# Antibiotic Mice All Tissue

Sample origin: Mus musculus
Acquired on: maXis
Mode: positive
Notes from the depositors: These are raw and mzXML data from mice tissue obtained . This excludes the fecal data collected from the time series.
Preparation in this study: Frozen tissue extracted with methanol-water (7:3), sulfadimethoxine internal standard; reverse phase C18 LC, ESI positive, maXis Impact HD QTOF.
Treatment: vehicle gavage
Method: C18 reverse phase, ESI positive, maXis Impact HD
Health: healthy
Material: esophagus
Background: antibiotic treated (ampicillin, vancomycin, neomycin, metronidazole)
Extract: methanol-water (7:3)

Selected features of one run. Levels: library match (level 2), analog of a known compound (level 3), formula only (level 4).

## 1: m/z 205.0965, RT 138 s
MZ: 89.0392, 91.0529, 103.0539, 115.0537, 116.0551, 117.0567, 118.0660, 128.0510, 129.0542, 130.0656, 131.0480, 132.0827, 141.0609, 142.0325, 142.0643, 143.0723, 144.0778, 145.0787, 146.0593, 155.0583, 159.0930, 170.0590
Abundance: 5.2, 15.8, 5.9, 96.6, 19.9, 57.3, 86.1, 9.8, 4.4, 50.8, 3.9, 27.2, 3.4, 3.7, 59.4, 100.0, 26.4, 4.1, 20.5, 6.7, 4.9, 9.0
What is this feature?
[M+H]+, C11H12N2O2, NC(Cc1c[nH]c2ccccc12)C(=O)O, Tryptophan [level 2] Stereochemistry is not determined. Compound class: Organoheterocyclic compounds / Indoles and derivatives.
Assigned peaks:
- 170.0590: C11H8NO+ (loss of H2O + NH3)
- 146.0593: C9H8NO+ (loss of C2H5NO)
- 143.0723: C10H9N+•
- 142.0643: C10H8N+ (loss of CH5NO2)
- 130.0656: C9H8N+ indolylmethyl (quinolinium)
- 117.0567: C8H7N+•
- 115.0537: C9H7+ (loss of C2H6N2O2)
- 103.0539: C8H7+
- 89.0392: C7H5+

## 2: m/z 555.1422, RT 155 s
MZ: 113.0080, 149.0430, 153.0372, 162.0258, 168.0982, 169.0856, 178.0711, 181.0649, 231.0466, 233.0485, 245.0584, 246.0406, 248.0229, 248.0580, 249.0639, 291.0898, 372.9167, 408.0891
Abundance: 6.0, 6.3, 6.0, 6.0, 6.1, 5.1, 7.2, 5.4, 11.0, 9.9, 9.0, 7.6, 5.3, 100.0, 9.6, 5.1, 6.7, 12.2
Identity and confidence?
Unassigned.

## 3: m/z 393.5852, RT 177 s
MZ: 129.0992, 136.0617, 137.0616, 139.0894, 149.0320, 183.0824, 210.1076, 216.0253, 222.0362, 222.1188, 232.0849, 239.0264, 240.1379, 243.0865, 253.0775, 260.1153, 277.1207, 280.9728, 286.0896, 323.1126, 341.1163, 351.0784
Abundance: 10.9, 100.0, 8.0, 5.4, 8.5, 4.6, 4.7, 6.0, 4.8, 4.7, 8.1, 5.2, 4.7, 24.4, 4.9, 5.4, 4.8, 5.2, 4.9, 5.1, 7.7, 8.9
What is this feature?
No annotation.

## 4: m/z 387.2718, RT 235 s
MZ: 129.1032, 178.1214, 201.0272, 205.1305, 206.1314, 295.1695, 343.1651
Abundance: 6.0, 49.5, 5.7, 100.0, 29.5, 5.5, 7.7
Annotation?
Ion formula C20H36N4NaO2+; adduct and structure open.
Assigned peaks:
- 205.1305: C10H18N2NaO+
- 178.1214: C11H16NO+

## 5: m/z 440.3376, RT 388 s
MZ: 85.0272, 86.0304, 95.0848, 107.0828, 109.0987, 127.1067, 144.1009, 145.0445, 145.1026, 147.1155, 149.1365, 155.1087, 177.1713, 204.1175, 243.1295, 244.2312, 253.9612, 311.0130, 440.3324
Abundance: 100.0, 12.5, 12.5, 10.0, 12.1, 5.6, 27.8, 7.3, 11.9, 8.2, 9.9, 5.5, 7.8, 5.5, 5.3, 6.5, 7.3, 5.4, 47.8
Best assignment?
CAR 18:2;O, C25H45NO5, [M+H]+; acylcarnitine by its class-specific fragments.
Assigned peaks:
- 440.3324: C25H46NO5+ (precursor)
- 147.1155: C11H15+
- 144.1009: C7H14NO2+
- 95.0848: C7H11+
- 85.0272: C4H5O2+

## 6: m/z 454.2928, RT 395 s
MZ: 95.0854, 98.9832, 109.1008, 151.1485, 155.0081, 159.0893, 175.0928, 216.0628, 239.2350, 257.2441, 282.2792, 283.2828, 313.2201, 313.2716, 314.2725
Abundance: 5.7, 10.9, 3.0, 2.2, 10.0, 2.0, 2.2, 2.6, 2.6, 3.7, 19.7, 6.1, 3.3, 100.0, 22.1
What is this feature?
Level 3: LPE 16:0 | C21H44NO7P | [M+H]+. The spectrum gives chain length, not branching or attachment site.
Assigned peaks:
- 313.2716: C19H37O3+
- 282.2792: C18H36NO+
- 98.9832: H4O4P+
- 95.0854: C7H11+

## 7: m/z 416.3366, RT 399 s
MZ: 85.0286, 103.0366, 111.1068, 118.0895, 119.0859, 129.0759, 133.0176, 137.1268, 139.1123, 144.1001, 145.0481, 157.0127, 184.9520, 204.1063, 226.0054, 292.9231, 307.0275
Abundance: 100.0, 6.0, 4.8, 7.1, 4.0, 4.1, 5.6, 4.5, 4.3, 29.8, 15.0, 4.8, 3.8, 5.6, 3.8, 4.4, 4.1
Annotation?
Lipid: CAR 16:0;O (C23H45NO5, [M+H]+).
Assigned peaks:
- 145.0481: C6H9O4+
- 119.0859: C9H11+
- 85.0286: C4H5O2+

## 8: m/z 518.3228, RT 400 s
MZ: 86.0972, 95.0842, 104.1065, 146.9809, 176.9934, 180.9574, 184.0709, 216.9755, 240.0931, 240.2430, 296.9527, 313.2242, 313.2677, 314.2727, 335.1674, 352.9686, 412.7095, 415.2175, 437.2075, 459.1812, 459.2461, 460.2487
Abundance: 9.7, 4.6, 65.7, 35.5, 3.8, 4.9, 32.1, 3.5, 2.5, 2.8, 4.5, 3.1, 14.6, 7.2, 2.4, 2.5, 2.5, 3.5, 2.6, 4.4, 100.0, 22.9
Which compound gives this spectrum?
[M+Na]+ of C24H50NO7P. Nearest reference: LPC 16:0; the fit is partial. The spectrum gives chain length, not branching or attachment site. Class: lysophosphatidylcholine.
Assigned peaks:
- 459.2461: C21H41NaO7P+ (loss of C3H9N)
- 146.9809: C2H5NaO4P+
- 104.1065: C5H14NO+
- 95.0842: C7H11+

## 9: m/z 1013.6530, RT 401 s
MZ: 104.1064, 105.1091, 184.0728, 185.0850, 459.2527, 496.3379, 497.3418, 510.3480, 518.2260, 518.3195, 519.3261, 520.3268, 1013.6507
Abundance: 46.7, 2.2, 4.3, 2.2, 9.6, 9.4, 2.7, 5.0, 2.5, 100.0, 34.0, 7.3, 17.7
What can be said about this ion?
Ion formula C48H100N2NaO14P2+; adduct and structure open. Likely class: Glycerophospholipids.
Assigned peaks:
- 1013.6507: C48H100N2NaO14P2+ (precursor)
- 104.1064: C5H14NO+

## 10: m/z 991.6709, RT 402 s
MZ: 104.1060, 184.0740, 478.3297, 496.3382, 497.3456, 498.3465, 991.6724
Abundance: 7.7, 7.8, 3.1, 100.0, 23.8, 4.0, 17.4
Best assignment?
Ion formula C48H101N2O14P2+; adduct and structure open. Likely class: Glycerophospholipids.
Assigned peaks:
- 991.6724: C48H101N2O14P2+ (precursor)
- 104.1060: C5H14NO+

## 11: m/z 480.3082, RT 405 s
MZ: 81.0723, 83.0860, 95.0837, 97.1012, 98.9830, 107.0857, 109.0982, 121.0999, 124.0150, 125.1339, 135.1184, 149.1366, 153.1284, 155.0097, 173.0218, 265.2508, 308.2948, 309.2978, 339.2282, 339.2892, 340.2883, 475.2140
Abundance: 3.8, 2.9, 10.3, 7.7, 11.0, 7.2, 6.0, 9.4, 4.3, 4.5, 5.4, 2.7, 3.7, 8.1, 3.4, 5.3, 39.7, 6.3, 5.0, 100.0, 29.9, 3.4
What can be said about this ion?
LPE 18:1, C23H46NO7P, [M+H]+; lysophosphatidylethanolamine by its class-specific fragments. Double-bond position and branching are not determined.
Assigned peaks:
- 339.2892: C21H39O3+
- 339.2282: C16H36O5P+
- 308.2948: C20H38NO+
- 265.2508: C18H33O+
- 155.0097: C3H8O5P+
- 124.0150: C2H7NO3P+
- 121.0999: C9H13+
- 107.0857: C8H11+
- 98.9830: H4O4P+
- 97.1012: C7H13+

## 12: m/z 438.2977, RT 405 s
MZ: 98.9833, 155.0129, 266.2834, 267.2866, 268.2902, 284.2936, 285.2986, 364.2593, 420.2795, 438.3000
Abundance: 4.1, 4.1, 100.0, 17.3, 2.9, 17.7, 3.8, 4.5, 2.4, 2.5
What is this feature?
Lipid LPE O-16:1 (C21H44NO6P, [M+H]+), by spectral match. Double-bond position and branching are not determined. Belongs to ether lysophosphatidylethanolamine.
Assigned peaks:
- 438.3000: C21H45NO6P+ (precursor)
- 364.2593: C18H39NO4P+ (loss of C3H6O2)
- 284.2936: C18H38NO+
- 266.2834: C18H36N+
- 98.9833: H4O4P+

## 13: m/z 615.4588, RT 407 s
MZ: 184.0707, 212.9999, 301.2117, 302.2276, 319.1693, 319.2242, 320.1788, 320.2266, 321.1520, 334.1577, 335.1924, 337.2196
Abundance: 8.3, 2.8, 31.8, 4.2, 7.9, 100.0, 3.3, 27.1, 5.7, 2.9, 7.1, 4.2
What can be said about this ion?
Ion formula C36H64NaO6+; adduct and structure open. Likely class: Fatty Acyls.
Assigned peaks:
- 301.2117: C18H30NaO2+

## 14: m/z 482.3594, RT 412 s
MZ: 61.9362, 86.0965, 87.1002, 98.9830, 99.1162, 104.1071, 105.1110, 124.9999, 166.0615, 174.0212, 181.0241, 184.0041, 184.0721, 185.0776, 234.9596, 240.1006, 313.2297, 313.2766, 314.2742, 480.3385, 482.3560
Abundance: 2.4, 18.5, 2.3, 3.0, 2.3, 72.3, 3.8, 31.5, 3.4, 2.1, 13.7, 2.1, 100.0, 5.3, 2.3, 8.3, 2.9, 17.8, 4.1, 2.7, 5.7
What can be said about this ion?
C24H52NO6P, [M+H]+: LPC O-16:0 or an isomer (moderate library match). Class: ether lysophosphatidylcholine.
Assigned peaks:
- 482.3560: C24H53NO6P+ (precursor)
- 166.0615: C5H13NO3P+
- 124.9999: C2H6O4P+
- 104.1071: C5H14NO+
- 98.9830: H4O4P+
- 86.0965: C5H12N+

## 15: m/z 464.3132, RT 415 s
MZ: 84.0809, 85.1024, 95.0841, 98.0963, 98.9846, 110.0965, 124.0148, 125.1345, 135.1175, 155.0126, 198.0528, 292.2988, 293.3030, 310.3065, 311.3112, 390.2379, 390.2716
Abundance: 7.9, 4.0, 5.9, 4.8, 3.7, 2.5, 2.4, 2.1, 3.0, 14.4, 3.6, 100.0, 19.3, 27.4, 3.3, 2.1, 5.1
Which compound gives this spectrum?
C23H47NO6P+; most likely C23H46NO6P as [M+H]+. No structure assigned. Likely class: Glycerophospholipids.
Structure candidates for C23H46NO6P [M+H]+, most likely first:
- 0.14 CCCCCC=CCC=CCCCCCCCCNCCOP(=O)(O)OCC(O)CO (in silico)
- 0.86 none of these
Assigned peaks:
- 292.2988: C20H38N+
- 98.0963: C6H12N+
- 84.0809: C5H10N+

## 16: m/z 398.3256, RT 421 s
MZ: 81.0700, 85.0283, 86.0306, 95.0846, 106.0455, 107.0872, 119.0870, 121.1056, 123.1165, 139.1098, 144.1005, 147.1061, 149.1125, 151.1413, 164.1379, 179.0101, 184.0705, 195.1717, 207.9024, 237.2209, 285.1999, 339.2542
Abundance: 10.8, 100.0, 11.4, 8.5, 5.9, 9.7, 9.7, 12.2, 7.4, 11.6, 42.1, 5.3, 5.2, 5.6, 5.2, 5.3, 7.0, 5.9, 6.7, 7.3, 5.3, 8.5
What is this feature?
[M+H]+ of CAR 16:1, C23H43NO4 (rule-based lipid annotation).
Assigned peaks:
- 237.2209: C16H29O+
- 144.1005: C7H14NO2+
- 123.1165: C9H15+
- 95.0846: C7H11+
- 85.0283: C4H5O2+
- 81.0700: C6H9+

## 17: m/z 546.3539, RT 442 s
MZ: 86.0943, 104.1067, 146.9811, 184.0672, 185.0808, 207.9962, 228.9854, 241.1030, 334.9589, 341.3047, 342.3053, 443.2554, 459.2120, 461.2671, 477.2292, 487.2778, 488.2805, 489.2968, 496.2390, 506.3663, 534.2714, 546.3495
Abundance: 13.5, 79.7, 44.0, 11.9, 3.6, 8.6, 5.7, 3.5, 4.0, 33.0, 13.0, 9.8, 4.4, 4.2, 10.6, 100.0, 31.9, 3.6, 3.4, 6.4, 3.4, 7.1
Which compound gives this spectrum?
C26H54NO7P, [M+Na]+: LPC 18:0 or an isomer (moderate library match). Belongs to lysophosphatidylcholine.
Assigned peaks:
- 546.3495: C26H54NNaO7P+ (precursor)
- 487.2778: C23H45NaO7P+ (loss of C3H9N)
- 341.3047: C21H41O3+
- 146.9811: C2H5NaO4P+
- 104.1067: C5H14NO+

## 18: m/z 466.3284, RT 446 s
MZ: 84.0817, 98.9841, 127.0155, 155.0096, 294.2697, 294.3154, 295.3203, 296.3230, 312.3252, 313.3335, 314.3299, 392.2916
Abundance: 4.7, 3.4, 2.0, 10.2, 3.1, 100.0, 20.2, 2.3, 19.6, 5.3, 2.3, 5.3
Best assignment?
C23H49NO6P+; most likely C23H48NO6P as [M+H]+. No structure assigned. Likely class: Glycerophospholipids.
Structure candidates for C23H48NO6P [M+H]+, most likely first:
- 0.09 CCCCCCCCC=CCCCCCCCCNCCOP(=O)(O)OCC(O)CO (in silico)
- 0.91 none of these
Assigned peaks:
- 392.2916: C20H43NO4P+ (loss of C3H6O2)
- 312.3252: C20H42NO+
- 294.3154: C20H40N+
- 155.0096: C3H8O5P+

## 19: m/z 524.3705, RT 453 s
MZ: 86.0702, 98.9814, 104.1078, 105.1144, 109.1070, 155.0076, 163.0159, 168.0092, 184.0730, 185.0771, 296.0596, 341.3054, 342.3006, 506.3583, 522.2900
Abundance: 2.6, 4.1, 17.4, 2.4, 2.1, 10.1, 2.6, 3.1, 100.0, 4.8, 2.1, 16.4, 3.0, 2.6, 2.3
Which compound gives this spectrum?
Level 3: LPC 18:0 | C26H54NO7P | [M+H]+.
Assigned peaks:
- 341.3054: C21H41O3+

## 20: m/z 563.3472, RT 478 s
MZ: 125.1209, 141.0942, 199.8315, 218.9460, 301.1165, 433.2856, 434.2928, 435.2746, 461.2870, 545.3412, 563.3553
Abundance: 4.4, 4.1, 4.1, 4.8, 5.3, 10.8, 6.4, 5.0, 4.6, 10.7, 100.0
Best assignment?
Unassigned.

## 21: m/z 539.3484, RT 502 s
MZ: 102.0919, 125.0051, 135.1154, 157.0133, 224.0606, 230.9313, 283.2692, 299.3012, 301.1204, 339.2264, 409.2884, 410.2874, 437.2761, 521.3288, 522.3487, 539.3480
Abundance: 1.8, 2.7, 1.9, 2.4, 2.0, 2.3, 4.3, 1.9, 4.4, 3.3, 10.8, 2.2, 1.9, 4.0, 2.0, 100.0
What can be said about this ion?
C27H52N2NaO5S+; most likely C27H52N2O5S as [M+Na]+. No structure assigned. Likely class: Fatty Acyls. Another ion of the same compound would help confirm this.
Assigned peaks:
- 539.3480: C27H52N2NaO5S+ (precursor)
- 339.2264: C18H31N2O4+
- 301.1204: C13H21N2O4S+
- 157.0133: C6H5O5+
- 135.1154: C10H15+
- 125.0051: C6H5OS+
- 102.0919: C5H12NO+

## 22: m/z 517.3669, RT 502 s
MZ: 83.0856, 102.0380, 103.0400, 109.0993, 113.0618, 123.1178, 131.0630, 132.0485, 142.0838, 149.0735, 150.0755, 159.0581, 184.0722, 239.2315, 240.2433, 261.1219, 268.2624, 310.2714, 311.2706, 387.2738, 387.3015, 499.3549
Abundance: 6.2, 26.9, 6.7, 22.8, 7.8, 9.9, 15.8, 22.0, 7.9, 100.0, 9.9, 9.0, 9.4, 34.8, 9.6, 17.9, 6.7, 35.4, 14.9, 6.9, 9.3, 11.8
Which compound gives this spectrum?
C27H53N2O5S+; most likely C27H52N2O5S as [M+H]+. No structure assigned. Likely class: Fatty Acyls.
Structure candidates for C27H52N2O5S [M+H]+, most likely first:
- 0.14 CCCCCCCCCCCCCCCC(=O)SCCNC(=O)CCNC(=O)C(O)C(C)(C)CO (in silico)
- 0.03 CC(C)CCCCCCCCCCCCC(=O)SCCNC(=O)CCNC(=O)C(O)C(C)(C)CO (in silico)
- 0.83 none of these
Assigned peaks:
- 499.3549: C27H51N2O4S+ (loss of H2O)
- 310.2714: C19H36NO2+
- 268.2624: C17H34NO+
- 159.0581: C6H11N2OS+
- 149.0735: C5H13N2OS+
- 131.0630: C5H11N2S+
- 83.0856: C6H11+

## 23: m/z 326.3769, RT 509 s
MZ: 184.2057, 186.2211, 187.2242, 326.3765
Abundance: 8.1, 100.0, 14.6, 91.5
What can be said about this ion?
Didecyl-dimethylammonium, CCCCCCCCCC[N+](C)(C)CCCCCCCCCC or a close isomer (C22H48N, [M]+). Likely class: Organonitrogen compounds.
Structure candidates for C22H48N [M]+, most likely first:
- 0.48 Didecyl-dimethylammonium, CCCCCCCCCC[N+](C)(C)CCCCCCCCCC
- 0.52 none of these
Assigned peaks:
- 326.3765: C22H48N+ (precursor)
- 186.2211: C12H28N+
- 184.2057: C12H26N+

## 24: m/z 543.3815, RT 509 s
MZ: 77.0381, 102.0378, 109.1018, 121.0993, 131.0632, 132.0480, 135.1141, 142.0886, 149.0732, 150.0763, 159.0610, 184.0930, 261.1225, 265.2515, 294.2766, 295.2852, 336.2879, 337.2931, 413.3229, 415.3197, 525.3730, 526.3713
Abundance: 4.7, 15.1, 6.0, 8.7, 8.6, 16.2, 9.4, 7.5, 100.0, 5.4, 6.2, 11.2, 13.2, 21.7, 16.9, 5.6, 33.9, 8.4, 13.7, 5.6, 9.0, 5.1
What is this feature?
C29H55N2O5S+; most likely C29H54N2O5S as [M+H]+. No structure assigned.
Structure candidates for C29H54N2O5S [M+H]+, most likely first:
- 0.16 CCCCCCCCC=CCCCCCCCC(=O)SCCNC(=O)CCNC(=O)C(O)C(C)(C)CO (in silico)
- 0.05 CCCCCCCCC=CCCCCCCCC(=O)NCCSC(=O)CCNC(=O)C(O)C(C)(C)CO
- 0.79 none of these
Assigned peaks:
- 525.3730: C29H53N2O4S+ (loss of H2O)
- 415.3197: C27H43O3+
- 336.2879: C21H38NO2+
- 294.2766: C19H36NO+
- 265.2515: C18H33O+
- 261.1225: C14H17N2O3+
- 149.0732: C5H13N2OS+
- 132.0480: C5H10NOS+
- 131.0632: C5H11N2S+
- 102.0378: C4H8NS+
- 77.0381: C6H5+

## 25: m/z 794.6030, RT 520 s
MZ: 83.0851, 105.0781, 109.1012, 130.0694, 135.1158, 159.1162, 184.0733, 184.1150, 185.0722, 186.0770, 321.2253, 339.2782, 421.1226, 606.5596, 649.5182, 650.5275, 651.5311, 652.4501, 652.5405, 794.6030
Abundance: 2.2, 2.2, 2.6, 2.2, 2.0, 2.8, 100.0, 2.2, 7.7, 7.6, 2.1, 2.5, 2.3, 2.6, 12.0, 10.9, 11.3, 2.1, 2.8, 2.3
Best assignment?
ether phosphatidylcholine; PC O-38:5; C46H84NO7P; [M+H]+. Only the total of carbons and double bonds is known.
Assigned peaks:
- 794.6030: C46H85NO7P+ (precursor)
- 650.5275: C39H73NO4P+
